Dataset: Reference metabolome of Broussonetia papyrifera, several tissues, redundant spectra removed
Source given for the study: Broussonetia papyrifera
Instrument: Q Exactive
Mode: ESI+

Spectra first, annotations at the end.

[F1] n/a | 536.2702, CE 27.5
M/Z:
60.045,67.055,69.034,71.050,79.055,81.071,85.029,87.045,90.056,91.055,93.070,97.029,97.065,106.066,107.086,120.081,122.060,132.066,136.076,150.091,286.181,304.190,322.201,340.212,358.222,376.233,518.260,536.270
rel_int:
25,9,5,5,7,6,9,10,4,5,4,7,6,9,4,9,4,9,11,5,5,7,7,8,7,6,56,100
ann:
C2H6NO+,C5H7+,C4H5O+,C4H7O+,C6H7+,C6H9+,C4H5O2+,C4H7O2+,C3H8NO2+,C7H7+,C7H9+,C5H5O2+,C6H9O+,C7H8N+,C8H11+,C8H10N+,C7H8NO+,C5H10NO3+,C8H10NO+,C9H12NO+,C18H24NO2+,-,-,C18H30NO5+,-,-,C24H40NO11+ (H2O lost),C24H42NO12+ precursor
[F2] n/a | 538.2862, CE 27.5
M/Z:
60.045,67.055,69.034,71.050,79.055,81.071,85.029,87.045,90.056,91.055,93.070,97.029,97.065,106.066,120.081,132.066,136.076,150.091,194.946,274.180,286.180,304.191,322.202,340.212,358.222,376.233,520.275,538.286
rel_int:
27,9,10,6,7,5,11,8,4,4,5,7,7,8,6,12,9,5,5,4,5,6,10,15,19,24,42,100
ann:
C2H6NO+,C5H7+,C4H5O+,C4H7O+,C6H7+,C6H9+,C4H5O2+,C4H7O2+,C3H8NO2+,C7H7+,C7H9+,C5H5O2+,C6H9O+,C7H8N+,C8H10N+,C5H10NO3+,C8H10NO+,C9H12NO+,-,-,C18H24NO2+,-,-,C18H30NO5+,C18H32NO6+,C18H34NO7+,C24H42NO11+ (H2O lost),C24H44NO12+ precursor
[F3] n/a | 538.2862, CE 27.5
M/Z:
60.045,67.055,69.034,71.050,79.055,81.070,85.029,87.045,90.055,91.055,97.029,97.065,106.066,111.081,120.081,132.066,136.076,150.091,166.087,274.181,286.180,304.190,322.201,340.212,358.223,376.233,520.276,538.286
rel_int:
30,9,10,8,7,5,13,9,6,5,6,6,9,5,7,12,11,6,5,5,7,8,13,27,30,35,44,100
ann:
C2H6NO+,C5H7+,C4H5O+,C4H7O+,C6H7+,C6H9+,C4H5O2+,C4H7O2+,C3H8NO2+,C7H7+,C5H5O2+,C6H9O+,C7H8N+,C7H11O+,C8H10N+,C5H10NO3+,C8H10NO+,C9H12NO+,C9H12NO2+,C17H24NO2+,C18H24NO2+,-,-,C18H30NO5+,C18H32NO6+,C18H34NO7+,C24H42NO11+ (H2O lost),C24H44NO12+ precursor

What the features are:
F1 (536.2702): Composition C24H42NO12+; not identified further.
F2 (538.2862): Ion C24H44NO12+, likely [M+H]+ of C24H43NO12; structure open.
F3 (538.2862): Composition C24H44NO12+; not identified further.
